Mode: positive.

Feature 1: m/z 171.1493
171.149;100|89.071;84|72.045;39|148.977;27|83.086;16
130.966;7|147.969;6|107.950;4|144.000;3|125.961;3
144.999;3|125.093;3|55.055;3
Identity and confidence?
C9H19N2O+; most likely C9H18N2O as [M+H]+. No structure assigned. Eluted at 0.1 min.
Chance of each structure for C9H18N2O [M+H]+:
3-Cyclohexyl-1,1-dimethylurea, CN(C)C(=O)NC1CCCCC1 29%
something else 71%
Peak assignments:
72.045 C3H6NO+
83.086 C6H11+
89.071 C3H9N2O+
171.149 precursor

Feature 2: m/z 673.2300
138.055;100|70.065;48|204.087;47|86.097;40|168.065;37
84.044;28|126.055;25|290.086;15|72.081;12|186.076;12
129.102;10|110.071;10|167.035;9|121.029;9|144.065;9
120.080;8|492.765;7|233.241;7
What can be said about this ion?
The ion is C25H41N2O19+. Class: Organooxygen compounds. Eluted at 2.7 min.
Chance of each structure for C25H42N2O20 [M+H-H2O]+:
beta-Neup5Gc-(2->6)-Galp-(1->4)-GlcpNAc, CC(=O)NC1C(O)OC(CO)C(OC2OC(COC3(C(=O)O)CC(O)C(NC(=O)CO)C(C(O)C(O)CO)O3)C(O)C(O)C2O)C1O 12%
alpha-Neup5Gc-(2->3)-Galp-(1->4)-GlcNAcp, CC(=O)NC1C(O)OC(CO)C(OC2OC(CO)C(O)C(OC3(C(=O)O)CC(O)C(NC(=O)CO)C(C(O)C(O)CO)O3)C2O)C1O 6%
alpha-Neup5Gc-(2->3)-Galp-(1->3)-GlcNAcp, CC(=O)NC1C(O)OC(CO)C(O)C1OC1OC(CO)C(O)C(OC2(C(=O)O)CC(O)C(NC(=O)CO)C(C(O)C(O)CO)O2)C1O 4%
something else 78%
Peak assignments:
70.065 C4H8N+
72.081 C4H10N+
84.044 C4H6NO+
86.097 C5H12N+
120.080 C8H10N+
121.029 C7H5O2+
126.055 C6H8NO2+
129.102 C6H13N2O+
138.055 C7H8NO2+
144.065 C6H10NO3+
167.035 C8H7O4+
168.065 C8H10NO3+
186.076 C8H12NO4+
204.087 C8H14NO5+
290.086 C11H16NO8+

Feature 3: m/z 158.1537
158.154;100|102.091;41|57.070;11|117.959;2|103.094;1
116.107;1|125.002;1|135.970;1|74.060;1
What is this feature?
C9H20NO+; most likely C9H19NO as [M+H]+. No structure assigned. Eluted at 2.8 min.
Peak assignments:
57.070 C4H9+
102.091 C5H12NO+
158.154 precursor

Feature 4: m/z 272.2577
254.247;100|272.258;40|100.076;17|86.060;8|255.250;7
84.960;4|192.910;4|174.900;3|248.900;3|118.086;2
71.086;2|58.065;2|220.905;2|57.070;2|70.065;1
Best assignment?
C16H34NO2+; most likely C16H33NO2 as [M+H]+. No structure assigned. Eluted at 2.9 min.
Chance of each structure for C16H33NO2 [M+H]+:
CCCCCCCCCCCCN1CCOC(O)C1 (in silico) 11%
something else 89%
Peak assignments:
86.060 C4H8NO+
100.076 C5H10NO+
254.247 C16H32NO+
272.258 precursor

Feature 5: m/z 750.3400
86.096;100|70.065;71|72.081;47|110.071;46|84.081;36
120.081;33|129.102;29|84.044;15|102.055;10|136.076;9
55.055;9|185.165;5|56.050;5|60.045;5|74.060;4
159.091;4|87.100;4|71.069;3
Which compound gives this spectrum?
Formula only (level 4): C31H51N5O16, [M+H]+. Eluted at 2.9 min.
Peak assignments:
55.055 C4H7+
56.050 C3H6N+
60.045 C2H6NO+
70.065 C4H8N+
72.081 C4H10N+
74.060 C3H8NO+
84.044 C4H6NO+
84.081 C5H10N+
86.096 C5H12N+
102.055 C4H8NO2+
110.071 C5H8N3+
120.081 C8H10N+
129.102 C6H13N2O+
136.076 C8H10NO+
185.165 C10H21N2O+

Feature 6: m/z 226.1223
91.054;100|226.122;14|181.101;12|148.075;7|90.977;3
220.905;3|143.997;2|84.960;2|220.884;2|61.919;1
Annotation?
The ion is C15H16NO+. Eluted at 3.0 min.
Peak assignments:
91.054 C7H7+
148.075 C9H10NO+
181.101 C14H13+
226.122 precursor

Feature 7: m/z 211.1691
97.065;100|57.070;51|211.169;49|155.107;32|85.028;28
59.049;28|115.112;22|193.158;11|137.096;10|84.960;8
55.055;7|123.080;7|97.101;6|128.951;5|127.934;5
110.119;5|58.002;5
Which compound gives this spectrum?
The ion is C13H23O2+. Class: Organooxygen compounds. Eluted at 3.4 min.
Peak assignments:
55.055 C4H7+
57.070 C4H9+
59.049 C3H7O+
85.028 C4H5O2+
97.065 C6H9O+
97.101 C7H13+
115.112 C7H15O+
123.080 C8H11O+
137.096 C9H13O+
155.107 C9H15O2+
193.158 C13H21O+
211.169 precursor

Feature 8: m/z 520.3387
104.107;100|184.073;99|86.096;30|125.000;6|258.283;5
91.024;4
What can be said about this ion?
[M+H]+ of LPC 18:2, C26H50NO7P (rule-based lipid annotation). Eluted at 3.4 min.
Peak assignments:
86.096 C5H12N+
104.107 C5H14NO+
125.000 C2H6O4P+
184.073 C5H15NO4P+

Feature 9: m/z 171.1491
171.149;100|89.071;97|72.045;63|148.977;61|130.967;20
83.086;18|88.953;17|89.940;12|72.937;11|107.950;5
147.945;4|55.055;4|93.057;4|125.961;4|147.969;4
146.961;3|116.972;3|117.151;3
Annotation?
C9H19N2O+; most likely C9H18N2O as [M+H]+. No structure assigned. Eluted at 3.4 min.
Chance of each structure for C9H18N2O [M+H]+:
3-Cyclohexyl-1,1-dimethylurea, CN(C)C(=O)NC1CCCCC1 34%
something else 66%
Peak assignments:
55.055 C4H7+
72.045 C3H6NO+
83.086 C6H11+
89.071 C3H9N2O+
171.149 precursor

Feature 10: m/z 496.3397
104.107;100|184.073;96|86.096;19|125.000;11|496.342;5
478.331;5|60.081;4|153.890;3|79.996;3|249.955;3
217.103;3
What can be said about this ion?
LPC 16:0, C24H50NO7P, [M+H]+; lysophosphatidylcholine by its class-specific fragments. The spectrum gives chain length, not branching or attachment site. Eluted at 3.6 min.
Peak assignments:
60.081 C3H10N+
86.096 C5H12N+
104.107 C5H14NO+
125.000 C2H6O4P+
184.073 C5H15NO4P+
478.331 C24H49NO6P+
496.342 precursor

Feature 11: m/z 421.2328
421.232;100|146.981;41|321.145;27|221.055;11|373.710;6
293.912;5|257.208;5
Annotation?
C18H39NaO7P+; most likely C18H39O7P as [M+Na]+. No structure assigned. Class: Organic phosphoric acids and derivatives. Eluted at 4.0 min.
Peak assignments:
146.981 C2H5NaO4P+
221.055 C6H15NaO5P+
321.145 C12H27NaO6P+
421.232 precursor

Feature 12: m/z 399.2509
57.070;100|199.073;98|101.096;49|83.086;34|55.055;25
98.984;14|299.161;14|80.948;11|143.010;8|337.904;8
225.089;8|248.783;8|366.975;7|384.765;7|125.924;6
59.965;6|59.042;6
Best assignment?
Tri(butoxyethyl)phosphate, CCCCOCCOP(=O)(OCCOCCCC)OCCOCCCC or a close isomer (C18H39O7P, [M+H]+). Class: Organic phosphoric acids and derivatives. Eluted at 4.0 min.
Chance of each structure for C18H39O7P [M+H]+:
Tri(butoxyethyl)phosphate, CCCCOCCOP(=O)(OCCOCCCC)OCCOCCCC 48%
something else 52%
Peak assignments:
55.055 C4H7+
57.070 C4H9+
83.086 C6H11+
98.984 H4O4P+
101.096 C6H13O+
143.010 C2H8O5P+
199.073 C6H16O5P+
225.089 C8H18O5P+
299.161 C12H28O6P+

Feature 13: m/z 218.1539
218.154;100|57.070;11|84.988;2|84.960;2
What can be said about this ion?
The ion is C14H20NO+. Eluted at 4.0 min.
Peak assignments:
57.070 C4H9+
218.154 precursor

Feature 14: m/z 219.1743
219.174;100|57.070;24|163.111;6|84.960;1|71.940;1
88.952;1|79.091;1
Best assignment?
C15H23O+; most likely C15H22O as [M+H]+. No structure assigned. Eluted at 4.0 min.
Chance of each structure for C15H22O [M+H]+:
3,5-Di-tert-butylbenzaldehyde, CC(C)(C)c1cc(C=O)cc(C(C)(C)C)c1 13%
something else 87%
Peak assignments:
57.070 C4H9+
163.111 C11H15O+
219.174 precursor

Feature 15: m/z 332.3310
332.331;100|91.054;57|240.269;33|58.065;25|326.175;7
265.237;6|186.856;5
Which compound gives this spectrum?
Benzyl-dimethyl-tetradecylammonium, CCCCCCCCCCCCCC[N+](C)(C)Cc1ccccc1 or a close isomer (C23H42N, [M]+). Class: Benzene and substituted derivatives. Eluted at 4.4 min.
Chance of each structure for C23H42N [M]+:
Benzyl-dimethyl-tetradecylammonium, CCCCCCCCCCCCCC[N+](C)(C)Cc1ccccc1 48%
something else 52%
Peak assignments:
58.065 C3H8N+
91.054 C7H7+
240.269 C16H34N+
332.331 precursor

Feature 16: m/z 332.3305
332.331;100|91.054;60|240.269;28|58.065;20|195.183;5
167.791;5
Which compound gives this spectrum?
Benzyl-dimethyl-tetradecylammonium, CCCCCCCCCCCCCC[N+](C)(C)Cc1ccccc1 or a close isomer (C23H42N, [M]+). Class: Benzene and substituted derivatives. Eluted at 10.5 min.
Chance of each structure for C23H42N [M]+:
Benzyl-dimethyl-tetradecylammonium, CCCCCCCCCCCCCC[N+](C)(C)Cc1ccccc1 48%
something else 52%
Peak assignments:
58.065 C3H8N+
91.054 C7H7+
240.269 C16H34N+
332.331 precursor

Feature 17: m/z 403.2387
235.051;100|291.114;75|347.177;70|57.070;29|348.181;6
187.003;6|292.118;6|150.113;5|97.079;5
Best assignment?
C24H36O3P+; most likely C24H35O3P as [M+H]+. No structure assigned. Class: Benzene and substituted derivatives. Eluted at 10.6 min.
Chance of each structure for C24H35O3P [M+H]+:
CC(C)(C)c1ccc(OP(O)Oc2ccc(C(C)(C)C)cc2C(C)(C)C)cc1 12%
CC(C)(C)c1ccc(OP(O)Oc2ccccc2C(C)(C)C)c(C(C)(C)C)c1 9%
CCCCOP(Oc1ccc(C(C)(C)C)cc1)Oc1ccc(C(C)(C)C)cc1 (in silico) 4%
something else 75%
Peak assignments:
57.070 C4H9+
235.051 C12H12O3P+
291.114 C16H20O3P+
347.177 C20H28O3P+

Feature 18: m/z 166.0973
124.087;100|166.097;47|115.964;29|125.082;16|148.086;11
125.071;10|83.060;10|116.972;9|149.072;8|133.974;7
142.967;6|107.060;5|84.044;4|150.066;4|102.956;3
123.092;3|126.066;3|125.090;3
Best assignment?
C8H12N3O+; most likely C8H11N3O as [M+H]+. No structure assigned. Class: Organonitrogen compounds. Eluted at 11.1 min.
Chance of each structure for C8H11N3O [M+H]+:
N-(4,6-dimethylpyrimidin-2-yl)acetamide, CC(=O)Nc1nc(C)cc(C)n1 5%
N-(2,5-dimethylpyrimidin-4-yl)acetamide, CC(=O)Nc1nc(C)ncc1C (in silico) 5%
something else 90%
Peak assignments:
83.060 C4H7N2+
107.060 C6H7N2+
124.087 C6H10N3+
125.071 C6H9N2O+
148.086 C8H10N3+
149.072 C8H9N2O+
166.097 precursor

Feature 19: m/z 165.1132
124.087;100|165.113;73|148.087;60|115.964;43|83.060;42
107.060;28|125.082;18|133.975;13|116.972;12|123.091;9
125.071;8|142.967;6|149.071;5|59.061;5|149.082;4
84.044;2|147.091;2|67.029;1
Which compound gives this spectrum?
The ion is C8H13N4+. Eluted at 11.2 min.
Peak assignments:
59.061 C2H7N2+
83.060 C4H7N2+
107.060 C6H7N2+
123.091 C7H11N2+
124.087 C6H10N3+
125.082 C5H9N4+
148.087 C8H10N3+
165.113 precursor

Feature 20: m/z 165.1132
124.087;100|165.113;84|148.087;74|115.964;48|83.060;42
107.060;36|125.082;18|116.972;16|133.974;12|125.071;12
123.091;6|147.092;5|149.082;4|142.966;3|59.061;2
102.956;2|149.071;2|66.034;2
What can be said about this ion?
The ion is C8H13N4+. Eluted at 11.8 min.
Peak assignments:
83.060 C4H7N2+
107.060 C6H7N2+
123.091 C7H11N2+
124.087 C6H10N3+
125.082 C5H9N4+
148.087 C8H10N3+
149.082 C7H9N4+
165.113 precursor

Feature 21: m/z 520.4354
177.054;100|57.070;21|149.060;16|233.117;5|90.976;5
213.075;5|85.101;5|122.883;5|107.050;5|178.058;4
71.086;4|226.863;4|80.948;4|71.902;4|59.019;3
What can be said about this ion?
C32H58NO4+; most likely C32H54O4 as [M+NH4]+. No structure assigned. Eluted at 12.1 min.
Peak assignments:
57.070 C4H9+
85.101 C6H13+
107.050 C7H7O+
149.060 C9H9O2+
177.054 C10H9O3+
233.117 C14H17O3+

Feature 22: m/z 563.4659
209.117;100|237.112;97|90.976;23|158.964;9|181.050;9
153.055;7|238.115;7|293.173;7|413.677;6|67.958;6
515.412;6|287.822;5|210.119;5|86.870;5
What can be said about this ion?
C35H63O5+; most likely C35H62O5 as [M+H]+. No structure assigned. Eluted at 12.6 min.
Peak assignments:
153.055 C8H9O3+
181.050 C9H9O4+
209.117 C12H17O3+
237.112 C13H17O4+
293.173 C17H25O4+
515.412 C33H55O4+

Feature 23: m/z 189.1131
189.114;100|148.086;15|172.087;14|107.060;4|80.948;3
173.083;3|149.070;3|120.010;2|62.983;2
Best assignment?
The ion is C10H13N4+. Eluted at 13.9 min.
Peak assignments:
107.060 C6H7N2+
148.086 C8H10N3+
172.087 C10H10N3+
173.083 C9H9N4+
189.114 precursor

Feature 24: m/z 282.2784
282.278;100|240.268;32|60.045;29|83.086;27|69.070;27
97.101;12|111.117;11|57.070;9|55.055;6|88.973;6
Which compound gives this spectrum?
The ion is C18H36NO+. Eluted at 13.9 min.
Chance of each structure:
N-[(E)-hexadec-2-enyl]acetamide, CCCCCCCCCCCCCC=CCNC(C)=O as [M+H]+ 27%
N-[(2S,3R)-3-hydroxyhexadecan-2-yl]acetamide, CCCCCCCCCCCCCC(O)C(C)NC(C)=O as [M+H-H2O]+ 8%
something else 65%
Peak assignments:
55.055 C4H7+
57.070 C4H9+
60.045 C2H6NO+
69.070 C5H9+
83.086 C6H11+
97.101 C7H13+
111.117 C8H15+
240.268 C16H34N+
282.278 precursor

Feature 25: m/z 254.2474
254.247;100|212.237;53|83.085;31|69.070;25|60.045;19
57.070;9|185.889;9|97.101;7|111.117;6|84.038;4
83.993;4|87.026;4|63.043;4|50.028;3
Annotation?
The ion is C16H32NO+. Eluted at 13.9 min.
Chance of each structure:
N-[(Z)-tetradec-9-enyl]acetamide, CCCCC=CCCCCCCCCNC(C)=O as [M+H]+ 16%
N-(3-hydroxytetradecan-2-yl)acetamide, CCCCCCCCCCCC(O)C(C)NC(C)=O as [M+H-H2O]+ 11%
something else 73%
Peak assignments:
57.070 C4H9+
60.045 C2H6NO+
69.070 C5H9+
83.085 C6H11+
97.101 C7H13+
111.117 C8H15+
212.237 C14H30N+
254.247 precursor

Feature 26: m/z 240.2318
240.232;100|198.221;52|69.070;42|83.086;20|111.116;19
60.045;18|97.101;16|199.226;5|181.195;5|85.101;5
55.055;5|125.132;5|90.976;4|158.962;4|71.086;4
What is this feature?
The ion is C15H30NO+. Eluted at 14.0 min.
Peak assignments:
55.055 C4H7+
60.045 C2H6NO+
69.070 C5H9+
71.086 C5H11+
83.086 C6H11+
85.101 C6H13+
97.101 C7H13+
111.116 C8H15+
125.132 C9H17+
181.195 C13H25+
198.221 C13H28N+
240.232 precursor

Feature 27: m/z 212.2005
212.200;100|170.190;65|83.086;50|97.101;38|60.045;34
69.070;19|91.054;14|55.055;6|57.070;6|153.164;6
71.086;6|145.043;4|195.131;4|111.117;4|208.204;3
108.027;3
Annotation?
The ion is C13H26NO+. Eluted at 14.1 min.
Peak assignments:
55.055 C4H7+
57.070 C4H9+
60.045 C2H6NO+
69.070 C5H9+
71.086 C5H11+
83.086 C6H11+
91.054 C7H7+
97.101 C7H13+
111.117 C8H15+
153.164 C11H21+
170.190 C11H24N+
212.200 precursor

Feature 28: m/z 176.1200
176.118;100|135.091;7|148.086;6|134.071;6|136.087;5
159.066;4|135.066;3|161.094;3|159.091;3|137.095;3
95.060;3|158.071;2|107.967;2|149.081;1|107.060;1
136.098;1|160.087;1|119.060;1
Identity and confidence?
The ion is C10H14N3+. Eluted at 14.1 min.
Peak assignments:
95.060 C5H7N2+
107.060 C6H7N2+
119.060 C7H7N2+
134.071 C7H8N3+
135.091 C8H11N2+
136.087 C7H10N3+
137.095 C7H11N3+•
148.086 C8H10N3+
159.091 C10H11N2+
160.087 C9H10N3+
161.094 C9H11N3+•
176.118 precursor

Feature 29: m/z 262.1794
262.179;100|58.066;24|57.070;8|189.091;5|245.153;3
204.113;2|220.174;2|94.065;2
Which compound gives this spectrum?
The ion is C16H24NO2+. Eluted at 14.1 min.
Peak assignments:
57.070 C4H9+
58.066 C3H8N+
94.065 C6H8N+
189.091 C12H13O2+
245.153 C16H21O2+
262.179 precursor

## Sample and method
Instrument: Q Exactive
Run type: blank
Study: ABX 3D Mouse Plates 22-28
